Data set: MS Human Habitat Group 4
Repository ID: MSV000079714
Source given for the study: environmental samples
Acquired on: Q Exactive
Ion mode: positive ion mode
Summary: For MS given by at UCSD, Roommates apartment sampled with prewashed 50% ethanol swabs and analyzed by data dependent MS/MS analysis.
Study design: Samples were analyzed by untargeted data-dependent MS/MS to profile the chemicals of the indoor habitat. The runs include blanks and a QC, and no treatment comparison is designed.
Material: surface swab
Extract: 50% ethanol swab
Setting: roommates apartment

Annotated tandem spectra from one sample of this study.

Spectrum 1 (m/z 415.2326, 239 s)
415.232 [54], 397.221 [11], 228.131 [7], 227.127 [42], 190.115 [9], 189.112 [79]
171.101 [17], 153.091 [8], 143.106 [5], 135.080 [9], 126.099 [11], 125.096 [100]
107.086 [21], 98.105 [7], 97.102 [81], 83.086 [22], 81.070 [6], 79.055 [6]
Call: The ion is C21H35O8+.
Assigned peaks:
  m/z 79.055 C6H7+
  m/z 81.070 C6H9+
  m/z 83.086 C6H11+
  m/z 97.102 C7H13+
  m/z 107.086 C8H11+
  m/z 125.096 C8H13O+
  m/z 135.080 C9H11O+
  m/z 143.106 C8H15O2+
  m/z 153.091 C9H13O2+
  m/z 171.101 C9H15O3+
  m/z 189.112 C9H17O4+
  m/z 227.127 C12H19O4+
  m/z 397.221 C21H33O7+
  m/z 415.232 C21H35O8+ precursor

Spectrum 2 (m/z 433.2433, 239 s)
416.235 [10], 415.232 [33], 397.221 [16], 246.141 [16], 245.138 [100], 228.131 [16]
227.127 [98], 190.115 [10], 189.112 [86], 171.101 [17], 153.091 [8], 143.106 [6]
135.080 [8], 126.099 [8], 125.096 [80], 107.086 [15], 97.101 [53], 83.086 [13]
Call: Best ion formula, uncertain: C21H37O9+.
Assigned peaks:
  m/z 83.086 C6H11+
  m/z 97.101 C7H13+
  m/z 107.086 C8H11+
  m/z 125.096 C8H13O+
  m/z 135.080 C9H11O+
  m/z 143.106 C8H15O2+
  m/z 153.091 C9H13O2+
  m/z 171.101 C9H15O3+
  m/z 189.112 C9H17O4+
  m/z 227.127 C12H19O4+
  m/z 245.138 C12H21O5+
  m/z 397.221 C21H33O7+
  m/z 415.232 C21H35O8+

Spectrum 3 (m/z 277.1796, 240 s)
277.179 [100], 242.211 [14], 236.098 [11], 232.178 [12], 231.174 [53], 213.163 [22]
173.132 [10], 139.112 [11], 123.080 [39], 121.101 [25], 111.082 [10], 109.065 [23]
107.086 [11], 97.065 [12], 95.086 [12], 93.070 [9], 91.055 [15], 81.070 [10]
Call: The ion is C17H25O3+.
Ranked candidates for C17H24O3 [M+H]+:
  13-Keto-8(14)-Podocarpen-18-oic acid, CC1(C(=O)O)CCCC2(C)C3CCC(=O)C=C3CCC12 (0.44)
  none of these (0.56)
Assigned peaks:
  m/z 81.070 C6H9+
  m/z 91.055 C7H7+
  m/z 93.070 C7H9+
  m/z 95.086 C7H11+
  m/z 97.065 C6H9O+
  m/z 107.086 C8H11+
  m/z 109.065 C7H9O+
  m/z 121.101 C9H13+
  m/z 123.080 C8H11O+
  m/z 139.112 C9H15O+
  m/z 173.132 C13H17+
  m/z 213.163 C16H21+
  m/z 231.174 C16H23O+
  m/z 277.179 C17H25O3+ precursor

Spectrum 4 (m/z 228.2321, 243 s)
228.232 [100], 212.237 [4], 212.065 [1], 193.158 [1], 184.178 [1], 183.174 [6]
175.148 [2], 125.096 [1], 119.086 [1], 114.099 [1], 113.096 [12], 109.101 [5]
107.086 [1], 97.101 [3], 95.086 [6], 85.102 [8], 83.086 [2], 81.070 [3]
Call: The ion is C14H30NO+.
Assigned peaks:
  m/z 81.070 C6H9+
  m/z 83.086 C6H11+
  m/z 85.102 C6H13+
  m/z 95.086 C7H11+
  m/z 97.101 C7H13+
  m/z 107.086 C8H11+
  m/z 109.101 C8H13+
  m/z 113.096 C7H13O+
  m/z 125.096 C8H13O+
  m/z 183.174 C12H23O+
  m/z 228.232 C14H30NO+ precursor

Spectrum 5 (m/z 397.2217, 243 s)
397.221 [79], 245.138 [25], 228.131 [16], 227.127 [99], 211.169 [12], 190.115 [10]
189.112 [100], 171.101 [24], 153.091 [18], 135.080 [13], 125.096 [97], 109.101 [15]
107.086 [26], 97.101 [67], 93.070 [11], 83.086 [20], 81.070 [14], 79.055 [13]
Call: The ion is best explained as C21H33O7+. Co-elutes with 2, which gives this ion as a fragment: possibly formed in the source.
Assigned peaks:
  m/z 79.055 C6H7+
  m/z 81.070 C6H9+
  m/z 83.086 C6H11+
  m/z 93.070 C7H9+
  m/z 97.101 C7H13+
  m/z 107.086 C8H11+
  m/z 109.101 C8H13+
  m/z 125.096 C8H13O+
  m/z 135.080 C9H11O+
  m/z 153.091 C9H13O2+
  m/z 171.101 C9H15O3+
  m/z 189.112 C9H17O4+
  m/z 211.169 C13H23O2+
  m/z 227.127 C12H19O4+
  m/z 245.138 C12H21O5+
  m/z 397.221 C21H33O7+ precursor

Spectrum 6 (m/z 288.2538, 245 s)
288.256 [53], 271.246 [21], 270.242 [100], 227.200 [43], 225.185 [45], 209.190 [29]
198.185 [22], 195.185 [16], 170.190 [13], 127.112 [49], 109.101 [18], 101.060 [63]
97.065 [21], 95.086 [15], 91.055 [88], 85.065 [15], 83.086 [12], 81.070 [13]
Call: No confident match or formula.

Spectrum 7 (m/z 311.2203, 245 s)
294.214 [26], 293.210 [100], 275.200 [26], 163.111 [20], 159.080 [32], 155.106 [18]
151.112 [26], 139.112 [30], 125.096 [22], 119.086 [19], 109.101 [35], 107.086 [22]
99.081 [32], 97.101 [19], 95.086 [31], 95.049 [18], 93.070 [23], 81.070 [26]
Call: The ion is C18H31O4+.
Assigned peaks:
  m/z 81.070 C6H9+
  m/z 93.070 C7H9+
  m/z 95.049 C6H7O+
  m/z 95.086 C7H11+
  m/z 97.101 C7H13+
  m/z 99.081 C6H11O+
  m/z 107.086 C8H11+
  m/z 109.101 C8H13+
  m/z 119.086 C9H11+
  m/z 125.096 C8H13O+
  m/z 139.112 C9H15O+
  m/z 151.112 C10H15O+
  m/z 155.106 C9H15O2+
  m/z 159.080 C11H11O+
  m/z 163.111 C11H15O+
  m/z 275.200 C18H27O2+
  m/z 293.210 C18H29O3+

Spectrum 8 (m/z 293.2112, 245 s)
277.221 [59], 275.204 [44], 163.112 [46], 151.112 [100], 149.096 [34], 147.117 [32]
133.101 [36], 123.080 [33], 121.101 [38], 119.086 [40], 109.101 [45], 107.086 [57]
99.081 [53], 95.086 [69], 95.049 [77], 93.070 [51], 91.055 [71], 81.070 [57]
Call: Unassigned.

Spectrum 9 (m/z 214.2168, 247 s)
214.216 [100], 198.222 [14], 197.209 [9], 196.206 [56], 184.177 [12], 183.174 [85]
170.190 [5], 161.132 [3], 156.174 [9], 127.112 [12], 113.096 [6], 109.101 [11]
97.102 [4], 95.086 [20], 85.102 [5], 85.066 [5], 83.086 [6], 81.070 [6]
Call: C13H28NO+; most likely C13H27NO as [M+H]+. No structure assigned.
Ranked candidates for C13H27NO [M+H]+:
  1-(methylamino)dodecan-4-one, CCCCCCCCC(=O)CCCNC (0.19)
  none of these (0.81)
Assigned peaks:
  m/z 81.070 C6H9+
  m/z 83.086 C6H11+
  m/z 85.102 C6H13+
  m/z 95.086 C7H11+
  m/z 97.102 C7H13+
  m/z 109.101 C8H13+
  m/z 113.096 C7H13O+
  m/z 127.112 C8H15O+
  m/z 156.174 C10H22N+
  m/z 170.190 C11H24N+
  m/z 183.174 C12H23O+
  m/z 196.206 C13H26N+
  m/z 214.216 C13H28NO+ precursor

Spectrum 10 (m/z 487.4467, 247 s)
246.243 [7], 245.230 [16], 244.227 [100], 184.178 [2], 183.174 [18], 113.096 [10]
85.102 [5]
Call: The ion is C28H59N2O4+.
Assigned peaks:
  m/z 85.102 C6H13+
  m/z 113.096 C7H13O+
  m/z 183.174 C12H23O+
  m/z 244.227 C14H30NO2+
  m/z 246.243 C14H32NO2+

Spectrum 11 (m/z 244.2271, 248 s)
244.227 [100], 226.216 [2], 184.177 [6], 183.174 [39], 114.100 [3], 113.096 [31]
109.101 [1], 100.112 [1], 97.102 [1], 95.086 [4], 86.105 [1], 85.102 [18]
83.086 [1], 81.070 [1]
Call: The ion is C14H30NO2+.
Assigned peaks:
  m/z 85.102 C6H13+
  m/z 95.086 C7H11+
  m/z 113.096 C7H13O+
  m/z 183.174 C12H23O+
  m/z 226.216 C14H28NO+
  m/z 244.227 C14H30NO2+ precursor

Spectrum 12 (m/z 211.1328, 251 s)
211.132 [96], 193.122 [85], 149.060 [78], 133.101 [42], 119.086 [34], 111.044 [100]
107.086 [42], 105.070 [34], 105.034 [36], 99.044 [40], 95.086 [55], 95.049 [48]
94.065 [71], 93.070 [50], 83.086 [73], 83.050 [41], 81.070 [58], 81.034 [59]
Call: The ion is C12H19O3+.
Assigned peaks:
  m/z 81.034 C5H5O+
  m/z 81.070 C6H9+
  m/z 83.050 C5H7O+
  m/z 83.086 C6H11+
  m/z 93.070 C7H9+
  m/z 95.049 C6H7O+
  m/z 95.086 C7H11+
  m/z 99.044 C5H7O2+
  m/z 105.034 C7H5O+
  m/z 105.070 C8H9+
  m/z 107.086 C8H11+
  m/z 111.044 C6H7O2+
  m/z 119.086 C9H11+
  m/z 149.060 C9H9O2+
  m/z 193.122 C12H17O2+
  m/z 211.132 C12H19O3+ precursor

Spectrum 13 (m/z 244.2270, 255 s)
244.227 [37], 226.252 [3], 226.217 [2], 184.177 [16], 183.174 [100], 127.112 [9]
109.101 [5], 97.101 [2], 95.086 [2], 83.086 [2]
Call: The ion is C14H30NO2+.
Assigned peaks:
  m/z 109.101 C8H13+
  m/z 127.112 C8H15O+
  m/z 183.174 C12H23O+
  m/z 244.227 C14H30NO2+ precursor

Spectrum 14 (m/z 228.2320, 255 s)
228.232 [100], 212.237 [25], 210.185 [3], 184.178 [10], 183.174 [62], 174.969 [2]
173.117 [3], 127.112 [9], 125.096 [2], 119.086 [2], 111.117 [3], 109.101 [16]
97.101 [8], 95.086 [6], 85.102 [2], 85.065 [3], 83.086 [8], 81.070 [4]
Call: The ion is C14H30NO+.
Assigned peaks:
  m/z 81.070 C6H9+
  m/z 83.086 C6H11+
  m/z 85.065 C5H9O+
  m/z 95.086 C7H11+
  m/z 97.101 C7H13+
  m/z 109.101 C8H13+
  m/z 111.117 C8H15+
  m/z 127.112 C8H15O+
  m/z 183.174 C12H23O+
  m/z 228.232 C14H30NO+ precursor

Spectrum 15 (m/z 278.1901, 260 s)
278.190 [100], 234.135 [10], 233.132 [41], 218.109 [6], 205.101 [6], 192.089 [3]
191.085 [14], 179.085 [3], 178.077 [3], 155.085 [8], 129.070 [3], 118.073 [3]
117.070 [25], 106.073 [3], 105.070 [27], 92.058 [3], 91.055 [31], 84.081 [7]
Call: Amitriptyline, C20H23N, [M+H]+, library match (level 2). SMILES CN(C)CCC=C1c2ccccc2CCc2ccccc21. Class: Benzenoids / Dibenzocycloheptenes.
Assigned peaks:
  m/z 84.081 C5H10N+
  m/z 91.055 C7H7+ benzyl/tropylium
  m/z 105.070 C8H9+
  m/z 117.070 C9H9+
  m/z 129.070 C10H9+
  m/z 155.085 C12H11+
  m/z 179.085 C14H11+
  m/z 191.085 C15H11+
  m/z 205.101 C16H13+ (*C=C1c2ccccc2CCc2ccccc21)
  m/z 218.109 C17H14+•
  m/z 233.132 C18H17+
  m/z 278.190 C20H24N+ precursor

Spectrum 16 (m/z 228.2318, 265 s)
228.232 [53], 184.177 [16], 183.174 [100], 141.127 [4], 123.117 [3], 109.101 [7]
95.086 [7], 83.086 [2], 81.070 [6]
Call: The ion is C14H30NO+.
Assigned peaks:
  m/z 81.070 C6H9+
  m/z 95.086 C7H11+
  m/z 109.101 C8H13+
  m/z 141.127 C9H17O+
  m/z 183.174 C12H23O+
  m/z 228.232 C14H30NO+ precursor

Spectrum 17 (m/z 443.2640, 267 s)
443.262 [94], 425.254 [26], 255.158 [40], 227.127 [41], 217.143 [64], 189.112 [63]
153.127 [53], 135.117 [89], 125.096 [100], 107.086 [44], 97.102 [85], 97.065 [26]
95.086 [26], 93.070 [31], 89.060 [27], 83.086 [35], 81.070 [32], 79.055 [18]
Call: The ion is C23H39O8+. May be an in-source fragment.
Assigned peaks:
  m/z 79.055 C6H7+
  m/z 81.070 C6H9+
  m/z 83.086 C6H11+
  m/z 89.060 C4H9O2+
  m/z 93.070 C7H9+
  m/z 95.086 C7H11+
  m/z 97.065 C6H9O+
  m/z 97.102 C7H13+
  m/z 107.086 C8H11+
  m/z 125.096 C8H13O+
  m/z 135.117 C10H15+
  m/z 153.127 C10H17O+
  m/z 189.112 C9H17O4+
  m/z 217.143 C11H21O4+
  m/z 227.127 C12H19O4+
  m/z 255.158 C14H23O4+
  m/z 425.254 C23H37O7+
  m/z 443.262 C23H39O8+ precursor

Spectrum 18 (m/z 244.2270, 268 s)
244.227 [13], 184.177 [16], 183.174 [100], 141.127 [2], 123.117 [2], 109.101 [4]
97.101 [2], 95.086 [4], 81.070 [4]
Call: The ion is C14H30NO2+.
Assigned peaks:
  m/z 95.086 C7H11+
  m/z 183.174 C12H23O+
  m/z 244.227 C14H30NO2+ precursor

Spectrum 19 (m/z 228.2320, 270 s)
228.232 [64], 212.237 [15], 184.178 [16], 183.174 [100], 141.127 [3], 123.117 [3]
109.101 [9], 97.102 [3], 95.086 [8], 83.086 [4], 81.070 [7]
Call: The ion is C14H30NO+.
Assigned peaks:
  m/z 81.070 C6H9+
  m/z 83.086 C6H11+
  m/z 95.086 C7H11+
  m/z 109.101 C8H13+
  m/z 183.174 C12H23O+
  m/z 228.232 C14H30NO+ precursor

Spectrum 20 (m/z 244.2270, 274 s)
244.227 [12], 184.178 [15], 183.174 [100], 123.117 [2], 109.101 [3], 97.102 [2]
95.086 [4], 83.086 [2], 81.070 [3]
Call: The ion is C14H30NO2+.
Assigned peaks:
  m/z 95.086 C7H11+
  m/z 183.174 C12H23O+
  m/z 244.227 C14H30NO2+ precursor
